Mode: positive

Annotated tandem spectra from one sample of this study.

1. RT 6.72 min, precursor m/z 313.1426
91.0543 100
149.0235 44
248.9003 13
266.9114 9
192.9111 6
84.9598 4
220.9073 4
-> [M+H]+ of C19H20O4: Benzyl butyl phthalate, CCCCOC(=O)c1ccccc1C(=O)OCc1ccccc1, or an isomer much like it. Likely class: Benzene and substituted derivatives.
Annotated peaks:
149.0235: C8H5O3+
91.0543: C7H7+
Ranked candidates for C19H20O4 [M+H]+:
0.92 Benzyl butyl phthalate, CCCCOC(=O)c1ccccc1C(=O)OCc1ccccc1
0.08 none of these

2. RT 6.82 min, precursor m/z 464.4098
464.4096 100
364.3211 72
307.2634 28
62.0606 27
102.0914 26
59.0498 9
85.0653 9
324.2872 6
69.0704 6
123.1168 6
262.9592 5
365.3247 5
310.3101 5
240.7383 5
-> C29H54NO3+; most likely C29H53NO3 as [M+H]+. No structure assigned. Likely class: Fatty Acyls.
Annotated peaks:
464.4096: precursor
364.3211: C23H42NO2+
310.3101: C20H40NO+
307.2634: C20H35O2+
123.1168: C9H15+
102.0914: C5H12NO+
85.0653: C5H9O+
69.0704: C5H9+
62.0606: C2H8NO+
59.0498: C3H7O+
Ranked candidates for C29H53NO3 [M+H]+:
0.20 CCCCCC=CCC=CCCCCCCCC(=O)OCCN1C(C)(C)CC(O)CC1(C)C (in silico)
0.80 none of these

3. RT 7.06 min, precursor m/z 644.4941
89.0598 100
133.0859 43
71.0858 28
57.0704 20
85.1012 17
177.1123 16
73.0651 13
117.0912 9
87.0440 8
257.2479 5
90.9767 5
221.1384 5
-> C32H70NO11+; most likely C32H66O11 as [M+NH4]+. No structure assigned. Likely class: Organooxygen compounds.
Annotated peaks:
257.2479: C16H33O2+
221.1384: C10H21O5+
177.1123: C8H17O4+
133.0859: C6H13O3+
117.0912: C6H13O2+
89.0598: C4H9O2+
87.0440: C4H7O2+
85.1012: C6H13+
73.0651: C4H9O+
71.0858: C5H11+
57.0704: C4H9+
Ranked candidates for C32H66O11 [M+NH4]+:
0.53 CCCCCCCCCCCCOCCOCCOCCOCCOCCOCCOCCOCCOCCOCCO
0.47 none of these

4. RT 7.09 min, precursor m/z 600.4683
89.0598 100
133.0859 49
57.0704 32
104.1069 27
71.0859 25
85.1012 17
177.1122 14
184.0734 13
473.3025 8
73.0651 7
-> Composition C30H66NO10+; not identified further. Likely class: Organooxygen compounds.
Annotated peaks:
184.0734: C9H12O4+•
177.1122: C8H17O4+
133.0859: C6H13O3+
89.0598: C4H9O2+
85.1012: C6H13+
73.0651: C4H9O+
71.0859: C5H11+
57.0704: C4H9+

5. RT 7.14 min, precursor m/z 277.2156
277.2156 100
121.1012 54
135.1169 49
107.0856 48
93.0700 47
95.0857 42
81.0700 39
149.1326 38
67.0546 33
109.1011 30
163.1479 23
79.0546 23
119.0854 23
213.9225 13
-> [M+H-H2O]+ of FA 18:3;O, C18H30O3; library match, given at the level the spectrum supports. Belongs to fatty acid.
Annotated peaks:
277.2156: precursor
163.1479: C12H19+
149.1326: C11H17+
135.1169: C10H15+
121.1012: C9H13+
119.0854: C9H11+
109.1011: C8H13+
107.0856: C8H11+
95.0857: C7H11+
93.0700: C7H9+
81.0700: C6H9+
79.0546: C6H7+
67.0546: C5H7+

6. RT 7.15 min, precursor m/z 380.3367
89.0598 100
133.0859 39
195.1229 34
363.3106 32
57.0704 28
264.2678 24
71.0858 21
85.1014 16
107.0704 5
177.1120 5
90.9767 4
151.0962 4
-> Composition C20H46NO5+; not identified further. Likely class: Organooxygen compounds.
Annotated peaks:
363.3106: C20H43O5+ (loss of NH3)
264.2678: C18H34N+
195.1229: C8H19O5+
151.0962: C6H15O4+
107.0704: C4H11O3+
85.1014: C6H13+
71.0858: C5H11+
57.0704: C4H9+

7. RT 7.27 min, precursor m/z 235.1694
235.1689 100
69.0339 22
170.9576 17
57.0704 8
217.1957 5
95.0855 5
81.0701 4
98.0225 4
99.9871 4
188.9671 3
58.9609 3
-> Composition C15H23O2+; not identified further.
Annotated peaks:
235.1689: precursor
95.0855: C7H11+
81.0701: C6H9+
69.0339: C4H5O+
57.0704: C4H9+

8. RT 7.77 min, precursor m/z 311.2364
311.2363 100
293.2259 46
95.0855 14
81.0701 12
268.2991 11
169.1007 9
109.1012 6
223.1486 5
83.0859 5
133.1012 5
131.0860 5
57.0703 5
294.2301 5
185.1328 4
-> Composition C22H31O+; not identified further.
Annotated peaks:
311.2363: precursor
293.2259: C22H29+ (loss of H2O)
223.1486: C17H19+ (loss of C5H12O)
185.1328: C14H17+
169.1007: C13H13+
133.1012: C10H13+
131.0860: C10H11+
109.1012: C8H13+
95.0855: C7H11+
83.0859: C6H11+
81.0701: C6H9+
57.0703: C4H9+

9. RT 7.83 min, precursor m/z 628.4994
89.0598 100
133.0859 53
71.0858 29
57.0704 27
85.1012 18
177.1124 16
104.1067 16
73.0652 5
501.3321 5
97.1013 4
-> C32H70NO10+; most likely C32H66O10 as [M+NH4]+. No structure assigned. Likely class: Organooxygen compounds.
Annotated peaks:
177.1124: C8H17O4+
133.0859: C6H13O3+
97.1013: C7H13+
89.0598: C4H9O2+
85.1012: C6H13+
73.0652: C4H9O+
71.0858: C5H11+
57.0704: C4H9+
Ranked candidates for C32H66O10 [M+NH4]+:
0.50 CCCCCCCCCCCCCCOCCOCCOCCOCCOCCOCCOCCOCCOCCO
0.50 none of these

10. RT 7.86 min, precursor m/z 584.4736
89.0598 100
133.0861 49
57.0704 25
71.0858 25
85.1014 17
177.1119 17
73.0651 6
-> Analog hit: Polidocanol | CCCCCCCCCCCCOCCOCCOCCOCCOCCOCCOCCOCCOCCO | [M+NH4]+ | delta -15.9949 | -O. Likely C30H62O9, observed as [M+NH4]+. Most simply one oxygen fewer (a deoxy form), position undetermined. The link is tentative.
Annotated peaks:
177.1119: C8H17O4+
133.0861: C6H13O3+
89.0598: C4H9O2+
85.1014: C6H13+
73.0651: C4H9O+
71.0858: C5H11+
57.0704: C4H9+

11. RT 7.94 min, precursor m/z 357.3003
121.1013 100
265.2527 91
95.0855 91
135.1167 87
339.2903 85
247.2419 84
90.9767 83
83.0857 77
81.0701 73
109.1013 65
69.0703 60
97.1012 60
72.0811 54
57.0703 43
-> Lipid MG 18:1 (C21H40O4, [M+H]+), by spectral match. Compound class: monoacylglycerol.
Annotated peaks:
339.2903: C21H39O3+ (loss of H2O)
265.2527: C18H33O+ (loss of C3H8O3)
247.2419: C18H31+
135.1167: C10H15+
121.1013: C9H13+
109.1013: C8H13+
97.1012: C7H13+
95.0855: C7H11+
83.0857: C6H11+
81.0701: C6H9+
69.0703: C5H9+
57.0703: C4H9+

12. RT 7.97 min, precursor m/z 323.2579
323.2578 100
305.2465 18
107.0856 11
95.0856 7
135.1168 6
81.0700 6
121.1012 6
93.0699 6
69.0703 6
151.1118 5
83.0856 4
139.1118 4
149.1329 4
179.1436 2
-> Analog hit: FA 18:1;O2 | [M+H-H2O]+ | delta +26.0157 | +C2H2. Ion formula C20H35O3+. The scaffold is a hypothesis.
Annotated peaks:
323.2578: precursor
305.2465: C20H33O2+ (loss of H2O)
179.1436: C12H19O+
151.1118: C10H15O+
149.1329: C11H17+
139.1118: C9H15O+
135.1168: C10H15+
121.1012: C9H13+
107.0856: C8H11+
95.0856: C7H11+
93.0699: C7H9+
83.0856: C6H11+
81.0700: C6H9+
69.0703: C5H9+

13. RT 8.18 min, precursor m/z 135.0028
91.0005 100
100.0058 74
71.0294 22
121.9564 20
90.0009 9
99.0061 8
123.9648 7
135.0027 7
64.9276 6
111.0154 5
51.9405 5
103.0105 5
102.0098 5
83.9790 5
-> Unknown.

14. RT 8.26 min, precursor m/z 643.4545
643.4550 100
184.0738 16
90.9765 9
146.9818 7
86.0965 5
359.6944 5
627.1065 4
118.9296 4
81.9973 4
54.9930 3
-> No confident match or formula.

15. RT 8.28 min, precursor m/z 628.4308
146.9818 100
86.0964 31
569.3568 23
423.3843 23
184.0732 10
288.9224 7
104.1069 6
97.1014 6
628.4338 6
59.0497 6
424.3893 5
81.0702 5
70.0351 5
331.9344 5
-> C32H64NNaO7P+; most likely C32H64NO7P as [M+Na]+. No structure assigned. Likely class: Glycerophospholipids.
Annotated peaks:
628.4338: precursor
569.3568: C29H55NaO7P+ (loss of C3H9N)
423.3843: C27H51O3+
146.9818: C2H5NaO4P+
104.1069: C5H14NO+
97.1014: C7H13+
86.0964: C5H12N+
81.0702: C6H9+
59.0497: C3H7O+

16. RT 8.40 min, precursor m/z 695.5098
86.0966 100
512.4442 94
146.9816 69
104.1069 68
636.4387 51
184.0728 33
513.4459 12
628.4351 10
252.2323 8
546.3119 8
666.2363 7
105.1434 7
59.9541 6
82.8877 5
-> C37H73N2NaO6P+; most likely C37H73N2O6P as [M+Na]+. No structure assigned. Likely class: Sphingolipids.
Annotated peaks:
636.4387: C34H64NNaO6P+ (loss of C3H9N)
512.4442: C32H59NNaO2+
252.2323: C16H30NO+
146.9816: C2H5NaO4P+
104.1069: C5H14NO+
86.0966: C5H12N+

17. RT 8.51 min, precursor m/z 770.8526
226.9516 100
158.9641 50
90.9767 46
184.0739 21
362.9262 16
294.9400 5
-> Not annotated.

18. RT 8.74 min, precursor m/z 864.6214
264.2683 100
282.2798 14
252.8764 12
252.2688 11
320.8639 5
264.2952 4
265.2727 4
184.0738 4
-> Lipid SHexCer 40:1;O2 (C46H89NO11S, [M+H]+); chains and positions are not fixed.
Annotated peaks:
282.2798: C18H36NO+
264.2683: C18H34N+
252.2688: C17H34N+

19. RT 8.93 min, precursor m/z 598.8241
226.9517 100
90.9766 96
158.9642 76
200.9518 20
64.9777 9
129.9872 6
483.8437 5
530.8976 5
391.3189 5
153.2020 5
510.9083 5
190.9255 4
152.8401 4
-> No annotation.

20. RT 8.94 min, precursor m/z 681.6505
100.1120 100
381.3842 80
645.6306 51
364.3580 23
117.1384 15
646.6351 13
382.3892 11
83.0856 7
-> C42H85N2O4+; most likely C42H84N2O4 as [M+H]+. No structure assigned. Likely class: Fatty Acyls.
Annotated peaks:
645.6306: C42H81N2O2+ (loss of 2 H2O)
381.3842: C24H49N2O+
364.3580: C24H46NO+
117.1384: C6H17N2+
100.1120: C6H14N+
83.0856: C6H11+
Ranked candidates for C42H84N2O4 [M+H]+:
0.51 CCCCCCC(O)CCCCCCCCCCC(=O)NCCCCCCNC(=O)CCCCCCCCCCC(O)CCCCCC
0.49 none of these

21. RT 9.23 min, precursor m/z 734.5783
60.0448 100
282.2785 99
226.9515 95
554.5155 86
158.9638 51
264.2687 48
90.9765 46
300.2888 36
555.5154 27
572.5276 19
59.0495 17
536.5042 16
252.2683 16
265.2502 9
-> C40H80NO10+; most likely C40H79NO10 as [M+H]+. No structure assigned.
Annotated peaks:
555.5154: C38H67O2+
554.5155: C34H68NO4+
536.5042: C34H66NO3+
300.2888: C18H38NO2+
282.2785: C18H36NO+
264.2687: C18H34N+
252.2683: C17H34N+
60.0448: C2H6NO+
59.0495: C3H7O+
